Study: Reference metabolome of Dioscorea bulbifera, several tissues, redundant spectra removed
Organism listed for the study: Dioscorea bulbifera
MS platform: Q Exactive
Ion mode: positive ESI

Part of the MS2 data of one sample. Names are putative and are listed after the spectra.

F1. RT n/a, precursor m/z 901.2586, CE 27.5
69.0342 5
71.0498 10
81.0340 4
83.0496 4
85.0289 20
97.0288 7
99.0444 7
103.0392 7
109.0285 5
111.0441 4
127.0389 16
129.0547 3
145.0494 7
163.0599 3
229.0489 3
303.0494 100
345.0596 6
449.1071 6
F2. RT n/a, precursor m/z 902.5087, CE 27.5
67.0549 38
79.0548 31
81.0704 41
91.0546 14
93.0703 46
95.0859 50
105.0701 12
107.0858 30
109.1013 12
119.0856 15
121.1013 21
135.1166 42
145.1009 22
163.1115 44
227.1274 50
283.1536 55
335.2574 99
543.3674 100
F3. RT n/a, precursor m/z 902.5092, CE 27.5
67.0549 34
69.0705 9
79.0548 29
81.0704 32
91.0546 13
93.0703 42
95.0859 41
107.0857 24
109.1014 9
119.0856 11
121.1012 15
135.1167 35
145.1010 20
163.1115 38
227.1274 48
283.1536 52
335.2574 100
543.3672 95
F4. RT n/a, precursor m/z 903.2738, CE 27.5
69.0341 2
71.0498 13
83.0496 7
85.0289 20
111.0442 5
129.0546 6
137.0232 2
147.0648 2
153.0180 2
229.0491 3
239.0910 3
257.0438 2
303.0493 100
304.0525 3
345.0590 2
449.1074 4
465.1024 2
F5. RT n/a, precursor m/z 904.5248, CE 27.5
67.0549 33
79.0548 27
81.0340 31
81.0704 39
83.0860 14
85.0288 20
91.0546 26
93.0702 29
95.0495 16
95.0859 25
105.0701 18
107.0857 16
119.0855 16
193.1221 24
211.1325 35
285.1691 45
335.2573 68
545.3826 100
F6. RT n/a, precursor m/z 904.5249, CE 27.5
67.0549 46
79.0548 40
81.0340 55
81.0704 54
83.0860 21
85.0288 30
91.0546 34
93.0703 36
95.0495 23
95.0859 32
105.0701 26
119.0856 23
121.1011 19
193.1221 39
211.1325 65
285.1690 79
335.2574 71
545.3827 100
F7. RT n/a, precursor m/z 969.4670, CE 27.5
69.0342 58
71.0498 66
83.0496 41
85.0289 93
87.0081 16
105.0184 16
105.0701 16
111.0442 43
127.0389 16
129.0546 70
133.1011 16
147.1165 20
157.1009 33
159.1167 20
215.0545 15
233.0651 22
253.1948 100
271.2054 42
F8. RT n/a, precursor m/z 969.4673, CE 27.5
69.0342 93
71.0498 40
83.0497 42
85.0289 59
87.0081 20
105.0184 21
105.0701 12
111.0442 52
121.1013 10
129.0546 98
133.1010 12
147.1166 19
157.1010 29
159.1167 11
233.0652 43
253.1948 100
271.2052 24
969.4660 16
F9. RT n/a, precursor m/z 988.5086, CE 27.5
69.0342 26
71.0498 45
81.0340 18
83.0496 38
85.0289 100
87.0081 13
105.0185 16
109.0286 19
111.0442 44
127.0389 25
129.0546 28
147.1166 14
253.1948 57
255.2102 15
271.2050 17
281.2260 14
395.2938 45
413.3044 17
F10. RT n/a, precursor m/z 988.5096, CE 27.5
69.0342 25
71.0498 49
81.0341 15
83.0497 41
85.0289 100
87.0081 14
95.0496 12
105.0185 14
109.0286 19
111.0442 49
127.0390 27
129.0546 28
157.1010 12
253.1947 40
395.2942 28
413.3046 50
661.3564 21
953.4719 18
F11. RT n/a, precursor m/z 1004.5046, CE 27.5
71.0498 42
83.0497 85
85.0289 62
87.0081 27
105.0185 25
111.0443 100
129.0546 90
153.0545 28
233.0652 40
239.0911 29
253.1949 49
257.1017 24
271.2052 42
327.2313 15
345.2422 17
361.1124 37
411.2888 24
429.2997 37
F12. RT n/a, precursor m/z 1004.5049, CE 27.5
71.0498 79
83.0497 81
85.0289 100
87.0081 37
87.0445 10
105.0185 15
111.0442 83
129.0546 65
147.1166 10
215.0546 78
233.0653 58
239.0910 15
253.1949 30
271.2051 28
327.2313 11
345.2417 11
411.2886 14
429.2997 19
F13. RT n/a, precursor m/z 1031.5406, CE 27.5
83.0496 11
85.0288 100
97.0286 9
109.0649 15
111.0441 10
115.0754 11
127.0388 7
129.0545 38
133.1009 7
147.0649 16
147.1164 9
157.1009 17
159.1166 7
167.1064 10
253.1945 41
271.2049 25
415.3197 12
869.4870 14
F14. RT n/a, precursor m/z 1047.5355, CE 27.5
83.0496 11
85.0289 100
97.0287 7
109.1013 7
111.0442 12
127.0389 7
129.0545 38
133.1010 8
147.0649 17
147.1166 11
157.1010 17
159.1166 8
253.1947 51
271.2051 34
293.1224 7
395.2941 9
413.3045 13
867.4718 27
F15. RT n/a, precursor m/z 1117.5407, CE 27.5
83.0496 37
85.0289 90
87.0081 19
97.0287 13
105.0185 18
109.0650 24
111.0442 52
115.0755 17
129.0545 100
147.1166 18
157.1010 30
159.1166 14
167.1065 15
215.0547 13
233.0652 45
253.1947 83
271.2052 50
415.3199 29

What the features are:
F1 (901.2586): Tentative composition C39H49O24+.
Peaks: m/z 449.1071 C21H21O11+; m/z 345.0596 C17H13O8+; m/z 303.0494 C15H11O7+; m/z 145.0494 C6H9O4+; m/z 127.0389 C6H7O3+; m/z 111.0441 C6H7O2+; m/z 109.0285 C6H5O2+; m/z 103.0392 C4H7O3+; m/z 99.0444 C5H7O2+; m/z 97.0288 C5H5O2+; m/z 85.0289 C4H5O2+; m/z 83.0496 C5H7O+; m/z 81.0340 C5H5O+; m/z 71.0498 C4H7O+; m/z 69.0342 C4H5O+
F2 (902.5087): Ion C45H76NO17+, likely [M+NH4]+ of C45H72O17; structure open.
Peaks: m/z 543.3674 C33H51O6+; m/z 335.2574 C21H35O3+; m/z 283.1536 C15H23O5+; m/z 227.1274 C12H19O4+; m/z 163.1115 C11H15O+; m/z 145.1009 C11H13+; m/z 135.1166 C10H15+; m/z 121.1013 C9H13+; m/z 119.0856 C9H11+; m/z 109.1013 C8H13+; m/z 107.0858 C8H11+; m/z 105.0701 C8H9+; m/z 95.0859 C7H11+; m/z 93.0703 C7H9+; m/z 91.0546 C7H7+; m/z 81.0704 C6H9+; m/z 79.0548 C6H7+; m/z 67.0549 C5H7+
F3 (902.5092): Ion C45H76NO17+, likely [M+NH4]+ of C45H72O17; structure open. (p = 0.93).
Peaks: m/z 543.3672 C33H51O6+; m/z 335.2574 C21H35O3+; m/z 283.1536 C15H23O5+; m/z 227.1274 C12H19O4+; m/z 163.1115 C11H15O+; m/z 145.1010 C11H13+; m/z 135.1167 C10H15+; m/z 121.1012 C9H13+; m/z 119.0856 C9H11+; m/z 109.1014 C8H13+; m/z 107.0857 C8H11+; m/z 95.0859 C7H11+; m/z 93.0703 C7H9+; m/z 91.0546 C7H7+; m/z 81.0704 C6H9+; m/z 79.0548 C6H7+; m/z 69.0705 C5H9+; m/z 67.0549 C5H7+
F4 (903.2738): CC1OC(OCC2OC(Oc3c(-c4ccc(O)cc4)oc4cc(OC5OC(CO)C(O)C(O)C5OC5OC(C)C(O)C(O)C5O)cc(O)c4c3=O)C(O)C(O)C2O)C(O)C(O)C1O or a close isomer (C39H50O24, [M+H]+). Likely class: Flavonoids.
Peaks: m/z 449.1074 C21H21O11+; m/z 303.0493 C15H11O7+; m/z 129.0546 C6H9O3+; m/z 111.0442 C6H7O2+; m/z 85.0289 C4H5O2+; m/z 83.0496 C5H7O+; m/z 71.0498 C4H7O+
F5 (904.5248): Ion C45H78NO17+, likely [M+NH4]+ of C45H74O17; structure open. (p = 0.97).
Peaks: m/z 545.3826 C33H53O6+; m/z 335.2573 C21H35O3+; m/z 285.1691 C15H25O5+; m/z 211.1325 C12H19O3+; m/z 193.1221 C12H17O2+; m/z 119.0855 C9H11+; m/z 107.0857 C8H11+; m/z 105.0701 C8H9+; m/z 95.0859 C7H11+; m/z 95.0495 C6H7O+; m/z 93.0702 C7H9+; m/z 91.0546 C7H7+; m/z 85.0288 C4H5O2+; m/z 83.0860 C6H11+; m/z 81.0704 C6H9+; m/z 81.0340 C5H5O+; m/z 79.0548 C6H7+; m/z 67.0549 C5H7+
F6 (904.5249): Ion C45H78NO17+, likely [M+NH4]+ of C45H74O17; structure open. (p = 0.97).
Peaks: m/z 545.3827 C33H53O6+; m/z 335.2574 C21H35O3+; m/z 285.1690 C15H25O5+; m/z 211.1325 C12H19O3+; m/z 193.1221 C12H17O2+; m/z 121.1011 C9H13+; m/z 119.0856 C9H11+; m/z 105.0701 C8H9+; m/z 95.0859 C7H11+; m/z 95.0495 C6H7O+; m/z 93.0703 C7H9+; m/z 91.0546 C7H7+; m/z 85.0288 C4H5O2+; m/z 83.0860 C6H11+; m/z 81.0704 C6H9+; m/z 81.0340 C5H5O+; m/z 79.0548 C6H7+; m/z 67.0549 C5H7+
F7 (969.4670): The ion is C48H73O20+. Likely class: Steroids and steroid derivatives. (p = 0.98).
Peaks: m/z 271.2054 C19H27O+; m/z 253.1948 C19H25+; m/z 233.0651 C9H13O7+; m/z 215.0545 C9H11O6+; m/z 159.1167 C12H15+; m/z 157.1009 C12H13+; m/z 147.1165 C11H15+; m/z 133.1011 C10H13+; m/z 129.0546 C6H9O3+; m/z 127.0389 C6H7O3+; m/z 111.0442 C6H7O2+; m/z 105.0701 C8H9+; m/z 105.0184 C3H5O4+; m/z 87.0081 C3H3O3+; m/z 85.0289 C4H5O2+; m/z 83.0496 C5H7O+; m/z 71.0498 C4H7O+; m/z 69.0342 C4H5O+
F8 (969.4673): The ion is C48H73O20+. Likely class: Steroids and steroid derivatives.
Peaks: m/z 969.4660 precursor; m/z 271.2052 C19H27O+; m/z 253.1948 C19H25+; m/z 233.0652 C9H13O7+; m/z 159.1167 C12H15+; m/z 157.1010 C12H13+; m/z 147.1166 C11H15+; m/z 133.1010 C10H13+; m/z 129.0546 C6H9O3+; m/z 121.1013 C9H13+; m/z 111.0442 C6H7O2+; m/z 105.0701 C8H9+; m/z 105.0184 C3H5O4+; m/z 87.0081 C3H3O3+; m/z 85.0289 C4H5O2+; m/z 83.0497 C5H7O+; m/z 71.0498 C4H7O+; m/z 69.0342 C4H5O+
F9 (988.5086): Ion C48H78NO20+, likely [M+NH4]+ of C48H74O20; structure open. Likely class: Steroids and steroid derivatives. (p = 0.98).
Peaks: m/z 413.3044 C27H41O3+; m/z 395.2938 C27H39O2+; m/z 281.2260 C21H29+; m/z 271.2050 C19H27O+; m/z 255.2102 C19H27+; m/z 253.1948 C19H25+; m/z 147.1166 C11H15+; m/z 129.0546 C6H9O3+; m/z 127.0389 C6H7O3+; m/z 111.0442 C6H7O2+; m/z 109.0286 C6H5O2+; m/z 105.0185 C3H5O4+; m/z 87.0081 C3H3O3+; m/z 85.0289 C4H5O2+; m/z 83.0496 C5H7O+; m/z 81.0340 C5H5O+; m/z 71.0498 C4H7O+; m/z 69.0342 C4H5O+
F10 (988.5096): Ion C48H78NO20+, likely [M+NH4]+ of C48H74O20; structure open. Likely class: Steroids and steroid derivatives.
Peaks: m/z 953.4719 C48H73O19+; m/z 661.3564 C36H53O11+; m/z 413.3046 C27H41O3+; m/z 395.2942 C27H39O2+; m/z 253.1947 C19H25+; m/z 157.1010 C12H13+; m/z 129.0546 C6H9O3+; m/z 127.0390 C6H7O3+; m/z 111.0442 C6H7O2+; m/z 109.0286 C6H5O2+; m/z 105.0185 C3H5O4+; m/z 95.0496 C6H7O+; m/z 87.0081 C3H3O3+; m/z 85.0289 C4H5O2+; m/z 83.0497 C5H7O+; m/z 81.0341 C5H5O+; m/z 71.0498 C4H7O+; m/z 69.0342 C4H5O+
F11 (1004.5046): Ion C48H78NO21+, likely [M+NH4]+ of C48H74O21; structure open. Likely class: Steroids and steroid derivatives. (p = 0.97).
Peaks: m/z 429.2997 C27H41O4+; m/z 411.2888 C27H39O3+; m/z 361.1124 C15H21O10+; m/z 345.2422 C22H33O3+; m/z 327.2313 C22H31O2+; m/z 271.2052 C19H27O+; m/z 257.1017 C12H17O6+; m/z 253.1949 C19H25+; m/z 239.0911 C12H15O5+; m/z 233.0652 C9H13O7+; m/z 153.0545 C8H9O3+; m/z 129.0546 C6H9O3+; m/z 111.0443 C6H7O2+; m/z 105.0185 C3H5O4+; m/z 87.0081 C3H3O3+; m/z 85.0289 C4H5O2+; m/z 83.0497 C5H7O+; m/z 71.0498 C4H7O+
F12 (1004.5049): Ion C48H78NO21+, likely [M+NH4]+ of C48H74O21; structure open. Likely class: Steroids and steroid derivatives.
Peaks: m/z 429.2997 C27H41O4+; m/z 411.2886 C27H39O3+; m/z 345.2417 C22H33O3+; m/z 327.2313 C22H31O2+; m/z 271.2051 C19H27O+; m/z 253.1949 C19H25+; m/z 239.0910 C12H15O5+; m/z 233.0653 C9H13O7+; m/z 215.0546 C9H11O6+; m/z 147.1166 C11H15+; m/z 129.0546 C6H9O3+; m/z 111.0442 C6H7O2+; m/z 105.0185 C3H5O4+; m/z 87.0445 C4H7O2+; m/z 87.0081 C3H3O3+; m/z 85.0289 C4H5O2+; m/z 83.0497 C5H7O+; m/z 71.0498 C4H7O+
F13 (1031.5406): The ion is C51H83O21+. Likely class: Steroids and steroid derivatives. (p = 1.00).
Possible structures (probability): Protodioscin, CC(CCC1(O)OC2CC3C4CC=C5CC(OC6OC(CO)C(OC7OC(C)C(O)C(O)C7O)C(O)C6OC6OC(C)C(O)C(O)C6O)CCC5(C)C4CCC3(C)C2C1C)COC1OC(CO)C(O)C(O)C1O as [M+H-H2O]+ (0.29); Pseudoprotodioscin, CC1=C(CCC(C)COC2OC(CO)C(O)C(O)C2O)OC2CC3C4CC=C5CC(OC6OC(CO)C(OC7OC(C)C(O)C(O)C7O)C(O)C6OC6OC(C)C(O)C(O)C6O)CCC5(C)C4CCC3(C)C12 as [M+H]+ (0.06); CC(CCC1(O)OC2CC3C4CC=C5CC(OC6OC(CO)C(O)C(OC7OC(C)C(O)C(O)C7O)C6OC6OC(C)C(O)C(O)C6O)CCC5(C)C4CCC3(C)C2C1C)COC1OC(CO)C(O)C(O)C1O as [M+H-H2O]+ (0.04); none of these (0.61)
Peaks: m/z 869.4870 C45H73O16+; m/z 415.3197 C27H43O3+; m/z 271.2049 C19H27O+; m/z 253.1945 C19H25+; m/z 167.1064 C10H15O2+; m/z 159.1166 C12H15+; m/z 157.1009 C12H13+; m/z 147.1164 C11H15+; m/z 147.0649 C6H11O4+; m/z 133.1009 C10H13+; m/z 129.0545 C6H9O3+; m/z 127.0388 C6H7O3+; m/z 115.0754 C6H11O2+; m/z 111.0441 C6H7O2+; m/z 109.0649 C7H9O+; m/z 97.0286 C5H5O2+; m/z 85.0288 C4H5O2+; m/z 83.0496 C5H7O+
F14 (1047.5355): The ion is C51H83O22+. Likely class: Steroids and steroid derivatives. (p = 1.00).
Peaks: m/z 867.4718 C45H71O16+; m/z 413.3045 C27H41O3+; m/z 395.2941 C27H39O2+; m/z 293.1224 C12H21O8+; m/z 271.2051 C19H27O+; m/z 253.1947 C19H25+; m/z 159.1166 C12H15+; m/z 157.1010 C12H13+; m/z 147.1166 C11H15+; m/z 147.0649 C6H11O4+; m/z 133.1010 C10H13+; m/z 129.0545 C6H9O3+; m/z 127.0389 C6H7O3+; m/z 111.0442 C6H7O2+; m/z 109.1013 C8H13+; m/z 97.0287 C5H5O2+; m/z 85.0289 C4H5O2+; m/z 83.0496 C5H7O+
F15 (1117.5407): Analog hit: Protodioscin | CC(CCC1(O)OC2CC3C4CC=C5CC(OC6OC(CO)C(OC7OC(C)C(O)C(O)C7O)C(O)C6OC6OC(C)C(O)C(O)C6O)CCC5(C)C4CCC3(C)C2C1C)COC1OC(CO)C(O)C(O)C1O | [M+H-H2O]+ | delta +86.0004 | +C3H2O3. (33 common, 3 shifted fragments) Ion formula C54H85O24+. Suggests a malonyl group added. The scaffold is a hypothesis.
Peaks: m/z 415.3199 C27H43O3+; m/z 271.2052 C19H27O+; m/z 253.1947 C19H25+; m/z 233.0652 C9H13O7+; m/z 215.0547 C9H11O6+; m/z 167.1065 C10H15O2+; m/z 159.1166 C12H15+; m/z 157.1010 C12H13+; m/z 147.1166 C11H15+; m/z 129.0545 C6H9O3+; m/z 115.0755 C6H11O2+; m/z 111.0442 C6H7O2+; m/z 109.0650 C7H9O+; m/z 97.0287 C5H5O2+; m/z 85.0289 C4H5O2+; m/z 83.0496 C5H7O+
